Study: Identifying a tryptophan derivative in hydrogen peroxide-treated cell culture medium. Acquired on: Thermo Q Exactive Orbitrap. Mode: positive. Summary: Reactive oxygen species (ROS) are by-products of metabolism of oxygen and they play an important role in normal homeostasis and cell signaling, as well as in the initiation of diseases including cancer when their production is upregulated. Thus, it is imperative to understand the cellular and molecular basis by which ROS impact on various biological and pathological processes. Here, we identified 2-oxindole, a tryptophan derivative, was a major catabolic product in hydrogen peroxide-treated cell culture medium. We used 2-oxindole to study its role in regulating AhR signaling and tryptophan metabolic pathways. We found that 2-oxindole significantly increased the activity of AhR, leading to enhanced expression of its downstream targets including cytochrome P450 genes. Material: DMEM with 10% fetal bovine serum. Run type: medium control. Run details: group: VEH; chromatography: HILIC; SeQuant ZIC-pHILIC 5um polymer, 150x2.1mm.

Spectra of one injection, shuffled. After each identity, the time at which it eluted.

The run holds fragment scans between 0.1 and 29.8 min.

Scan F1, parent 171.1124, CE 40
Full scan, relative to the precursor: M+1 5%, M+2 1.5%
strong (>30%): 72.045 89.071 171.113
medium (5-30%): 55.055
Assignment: Composition C8H15N2O2+; not identified further. Retention 3.7 min.
Annotated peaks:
- 171.113 C8H15N2O2+ (precursor)
- 89.071 C3H9N2O+ (loss of C5H6O)
- 72.045 C3H6NO+ (loss of C5H9NO)
- 55.055 C4H7+

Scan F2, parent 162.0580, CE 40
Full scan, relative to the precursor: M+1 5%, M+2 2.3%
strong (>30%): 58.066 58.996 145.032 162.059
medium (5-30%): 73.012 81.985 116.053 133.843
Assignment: Ion C6H12NO2S+, likely [M+H]+ of C6H11NO2S; structure open. Likely class: Carboxylic acids and derivatives. Retention 3.7 min.
Possible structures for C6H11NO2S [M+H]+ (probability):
- CC1(C)NC(C(=O)O)CS1 0.29
- 2-ethyl-1,3-thiazolidine-4-carboxylic acid, CCC1NC(C(=O)O)CS1 0.24
- 6-methylthiomorpholine-3-carboxylic acid, CC1CNC(C(=O)O)CS1 0.04
- other 0.43
Annotated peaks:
- 162.059 C6H12NO2S+ (precursor)
- 145.032 C6H9O2S+ (loss of NH3)
- 116.053 C5H10NS+ (loss of CH2O2)
- 73.012 C3H5S+ (loss of C3H7NO2)
- 58.996 C2H3S+
- 58.066 C3H8N+

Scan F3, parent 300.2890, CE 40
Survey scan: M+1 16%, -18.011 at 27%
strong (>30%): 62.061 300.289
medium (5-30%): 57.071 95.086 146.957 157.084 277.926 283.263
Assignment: Lipid: NAE 16:0 (C18H37NO2, [M+H]+). Retention 2.7 min.
Annotated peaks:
- 300.289 C18H38NO2+ (precursor)
- 95.086 C7H11+
- 62.061 C2H8NO+
- 57.071 C4H9+

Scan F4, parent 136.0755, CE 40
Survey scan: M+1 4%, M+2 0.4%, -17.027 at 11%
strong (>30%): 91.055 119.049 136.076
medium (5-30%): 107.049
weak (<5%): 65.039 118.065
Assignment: Composition C8H10NO+; not identified further. Possibly formed in the source. Retention 9.2 min.
Annotated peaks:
- 136.076 C8H10NO+ (precursor)
- 119.049 C8H7O+ (loss of NH3)
- 107.049 C7H7O+ (loss of CH3N)
- 91.055 C7H7+ (loss of CH3NO)

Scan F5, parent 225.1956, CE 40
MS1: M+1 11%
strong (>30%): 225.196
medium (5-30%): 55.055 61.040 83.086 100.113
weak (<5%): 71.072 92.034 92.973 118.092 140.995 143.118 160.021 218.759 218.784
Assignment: Best structure, with high confidence: Dicyclohexylurea, O=C(NC1CCCCC1)NC1CCCCC1 (C13H24N2O, [M+H]+). Likely class: Organic carbonic acids and derivatives. Retention 3.1 min.
Possible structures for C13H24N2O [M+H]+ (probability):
- Dicyclohexylurea, O=C(NC1CCCCC1)NC1CCCCC1 0.96
- other 0.04
Annotated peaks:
- 225.196 C13H25N2O+ (precursor)
- 143.118 C7H15N2O+ (*NC(=O)NC1CCCCC1)
- 100.113 C6H14N+ (*NC1CCCCC1)
- 83.086 C6H11+ (*C1CCCCC1)
- 55.055 C4H7+

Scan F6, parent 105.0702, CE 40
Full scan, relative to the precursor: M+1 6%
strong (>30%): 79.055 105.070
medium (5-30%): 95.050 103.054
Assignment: Composition C8H9+; not identified further. Retention 2.9 min.
Annotated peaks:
- 105.070 C8H9+ (precursor)
- 79.055 C6H7+ (loss of C2H2)

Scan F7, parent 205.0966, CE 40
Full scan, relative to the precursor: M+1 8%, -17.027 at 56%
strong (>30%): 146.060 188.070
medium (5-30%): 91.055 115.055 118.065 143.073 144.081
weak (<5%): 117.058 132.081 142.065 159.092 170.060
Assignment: [M+H]+ of Tryptophan (C11H12N2O2); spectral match. NC(Cc1c[nH]c2ccccc12)C(=O)O. (Indoles and derivatives). Retention 7.9 min.
Annotated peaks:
- 188.070 C11H10NO2+ (loss of NH3)
- 170.060 C11H8NO+ (loss of H2O + NH3)
- 159.092 C10H11N2+ tryptophan immonium
- 146.060 C9H8NO+ (loss of C2H5NO)
- 144.081 C10H10N+ (loss of CH3NO2)
- 132.081 C9H10N+ (*Cc1c[nH]c2ccccc12)
- 118.065 C8H8N+ (*c1c[nH]c2ccccc12)
- 115.055 C9H7+ (loss of C2H6N2O2)
- 91.055 C7H7+

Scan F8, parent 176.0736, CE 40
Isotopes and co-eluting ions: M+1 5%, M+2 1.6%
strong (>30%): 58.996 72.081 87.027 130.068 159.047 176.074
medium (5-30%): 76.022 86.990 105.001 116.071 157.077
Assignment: Ion C7H14NO2S+, likely [M+H]+ of C7H13NO2S; structure open. Likely class: Carboxylic acids and derivatives. Retention 3.4 min.
Possible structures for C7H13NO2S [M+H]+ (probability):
- 2-propyl-1,3-thiazolidine-4-carboxylic acid, CCCC1NC(C(=O)O)CS1 0.42
- 2-propan-2-yl-1,3-thiazolidine-4-carboxylic acid, CC(C)C1NC(C(=O)O)CS1 0.15
- other 0.43
Annotated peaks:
- 176.074 C7H14NO2S+ (precursor)
- 130.068 C6H12NS+ (loss of CH2O2)
- 116.071 C5H10NO2+ (loss of C2H4S)
- 105.001 C3H5O2S+ (loss of C4H9N)
- 87.027 C4H7S+ (loss of C3H7NO2)
- 86.990 C3H3OS+ (loss of C4H11NO)
- 76.022 C2H6NS+
- 72.081 C4H10N+
- 58.996 C2H3S+

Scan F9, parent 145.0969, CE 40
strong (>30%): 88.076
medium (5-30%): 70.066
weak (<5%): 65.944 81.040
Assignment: Ion C6H13N2O2+, likely [M+H]+ of C6H12N2O2; structure open. Retention 3.6 min.
Annotated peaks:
- 88.076 C4H10NO+ (loss of C2H3NO)
- 70.066 C4H8N+ (loss of C2H5NO2)

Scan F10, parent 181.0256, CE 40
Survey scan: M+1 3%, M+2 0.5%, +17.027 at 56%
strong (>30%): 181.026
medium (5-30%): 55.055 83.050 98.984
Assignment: Composition C5H10O5P+; not identified further. Retention 3.8 min.
Possible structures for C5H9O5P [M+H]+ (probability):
- O=P12OCC(CO)(CO1)CO2 0.31
- O=P1(O)OCC2(COC2)CO1 (in silico) 0.06
- other 0.63
Annotated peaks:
- 181.026 C5H10O5P+ (precursor)
- 98.984 H4O4P+ (loss of C5H6O)
- 83.050 C5H7O+ (loss of H3PO4)
- 55.055 C4H7+

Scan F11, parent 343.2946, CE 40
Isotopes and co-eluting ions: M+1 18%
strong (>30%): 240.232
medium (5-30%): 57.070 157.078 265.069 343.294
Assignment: Composition C19H39N2O3+; not identified further. Retention 3.3 min.
Annotated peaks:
- 343.294 C19H39N2O3+ (precursor)
- 240.232 C15H30NO+
- 57.070 C4H9+

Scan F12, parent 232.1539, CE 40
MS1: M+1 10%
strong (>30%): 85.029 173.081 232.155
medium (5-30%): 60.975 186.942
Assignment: Composition C11H22NO4+; not identified further. Retention 5.4 min.
Annotated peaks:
- 232.155 C11H22NO4+ (precursor)
- 173.081 C8H13O4+ (loss of C3H9N)
- 85.029 C4H5O2+

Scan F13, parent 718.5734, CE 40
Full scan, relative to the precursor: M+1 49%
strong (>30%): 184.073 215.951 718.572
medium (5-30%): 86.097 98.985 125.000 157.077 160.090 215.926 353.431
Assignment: Level 3: PC O-32:1 | C40H80NO7P | [M+H]+. Retention 2.8 min.
Annotated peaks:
- 718.572 C40H81NO7P+ (precursor)
- 184.073 C5H15NO4P+
- 125.000 C2H6O4P+
- 98.985 H4O4P+
- 86.097 C5H12N+

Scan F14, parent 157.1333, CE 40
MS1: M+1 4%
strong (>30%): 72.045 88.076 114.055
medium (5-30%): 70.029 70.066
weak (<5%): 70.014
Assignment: Composition C8H17N2O+; not identified further. Retention 3.3 min.
Annotated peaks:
- 88.076 C4H10NO+ (loss of C4H7N)
- 72.045 C3H6NO+ (loss of C5H11N)
- 70.066 C4H8N+ (loss of C4H9NO)
- 70.029 C3H4NO+ (loss of C5H13N)

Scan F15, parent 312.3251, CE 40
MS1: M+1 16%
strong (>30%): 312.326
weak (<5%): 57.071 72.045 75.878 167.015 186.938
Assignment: Composition C20H42NO+; not identified further. Retention 2.7 min.
Annotated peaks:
- 312.326 C20H42NO+ (precursor)
- 72.045 C3H6NO+
- 57.071 C4H9+

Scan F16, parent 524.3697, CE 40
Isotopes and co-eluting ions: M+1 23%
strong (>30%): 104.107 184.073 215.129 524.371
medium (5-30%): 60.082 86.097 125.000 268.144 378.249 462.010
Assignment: Level 3: LPC 18:0 | C26H54NO7P | [M+H]+. Retention 3.0 min.
Annotated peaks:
- 524.371 C26H55NO7P+ (precursor)
- 215.129 C11H19O4+
- 184.073 C9H12O4+•
- 125.000 C2H6O4P+
- 104.107 C5H14NO+
- 86.097 C5H12N+
- 60.082 C3H10N+

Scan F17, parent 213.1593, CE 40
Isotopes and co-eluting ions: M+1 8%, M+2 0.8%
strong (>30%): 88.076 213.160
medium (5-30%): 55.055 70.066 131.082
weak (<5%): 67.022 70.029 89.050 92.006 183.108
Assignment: Composition C11H21N2O2+; not identified further. Likely class: Oxazinanes. Retention 3.0 min.
Annotated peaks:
- 213.160 C11H21N2O2+ (precursor)
- 131.082 C5H11N2O2+ (loss of C6H10)
- 88.076 C4H10NO+
- 70.066 C4H8N+
- 70.029 C3H4NO+
- 55.055 C4H7+

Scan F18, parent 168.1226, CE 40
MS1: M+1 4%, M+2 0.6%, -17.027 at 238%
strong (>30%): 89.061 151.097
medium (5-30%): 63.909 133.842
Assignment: Composition C6H18NO4+; not identified further. Retention 3.8 min.
Possible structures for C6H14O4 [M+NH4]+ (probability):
- Triethylene glycol, OCCOCCOCCO 0.18
- other 0.82
Annotated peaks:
- 151.097 C6H15O4+ (loss of NH3)
- 89.061 C4H9O2+ (loss of C2H9NO2)

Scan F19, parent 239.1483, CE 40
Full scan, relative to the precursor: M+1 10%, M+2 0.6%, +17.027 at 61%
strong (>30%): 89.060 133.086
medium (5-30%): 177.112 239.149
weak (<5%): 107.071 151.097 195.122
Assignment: Composition C10H23O6+; not identified further. Likely class: Organooxygen compounds. Retention 3.4 min.
Annotated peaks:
- 239.149 C10H23O6+ (precursor)
- 177.112 C8H17O4+ (loss of C2H6O2)
- 151.097 C6H15O4+ (loss of C4H8O2)
- 133.086 C6H13O3+
- 89.060 C4H9O2+

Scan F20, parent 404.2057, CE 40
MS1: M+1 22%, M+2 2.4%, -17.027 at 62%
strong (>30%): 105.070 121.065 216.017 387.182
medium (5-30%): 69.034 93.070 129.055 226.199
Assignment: Ion C22H30NO6+, likely [M+NH4]+ of C22H26O6; structure open. Retention 2.8 min.
Possible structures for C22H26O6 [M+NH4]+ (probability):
- Cc1ccc(C2OC3COC(c4ccc(C)cc4)OC3C(C(O)CO)O2)cc1 0.35
- Cc1ccc(C2OCC(C3OC(c4ccc(C)cc4)OC3C(O)CO)O2)cc1 0.05
- Cc1ccc(C2OCC(C(O)C(O)C3COC(c4ccc(C)cc4)O3)O2)cc1 0.04
- CC1(c2ccccc2)OC2COC(C)(c3ccccc3)OC2C(C(O)CO)O1 0.04
- other 0.52
Annotated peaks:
- 387.182 C22H27O6+ (loss of NH3)
- 129.055 C6H9O3+
- 121.065 C8H9O+
- 105.070 C8H9+
- 93.070 C7H9+
- 69.034 C4H5O+

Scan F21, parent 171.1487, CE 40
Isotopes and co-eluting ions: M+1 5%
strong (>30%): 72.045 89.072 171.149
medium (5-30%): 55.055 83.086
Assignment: Ion C9H19N2O+, likely [M+H]+ of C9H18N2O; structure open. Retention 0.2 min.
Possible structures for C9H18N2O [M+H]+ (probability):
- 3-Cyclohexyl-1,1-dimethylurea, CN(C)C(=O)NC1CCCCC1 0.14
- other 0.86
Annotated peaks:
- 171.149 C9H19N2O+ (precursor)
- 89.072 C3H9N2O+ (loss of C6H10)
- 83.086 C6H11+ (loss of C3H8N2O)
- 72.045 C3H6NO+ (loss of C6H13N)
- 55.055 C4H7+

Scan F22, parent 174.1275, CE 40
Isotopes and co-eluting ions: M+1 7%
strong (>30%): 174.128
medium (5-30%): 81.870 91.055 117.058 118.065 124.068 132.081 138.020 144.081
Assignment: Ion C12H16N+, likely [M+H]+ of C12H15N; structure open. Retention 2.6 min.
Possible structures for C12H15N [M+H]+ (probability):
- 2,2,4-Trimethyl-1,2-dihydroquinoline, CC1=CC(C)(C)Nc2ccccc21 0.42
- other 0.58
Annotated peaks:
- 174.128 C12H16N+ (precursor)
- 144.081 C10H10N+ (loss of C2H6)
- 132.081 C9H10N+ (loss of C3H6)
- 118.065 C8H8N+ (loss of C4H8)
- 117.058 C8H7N+•
- 91.055 C7H7+ (loss of C5H9N)
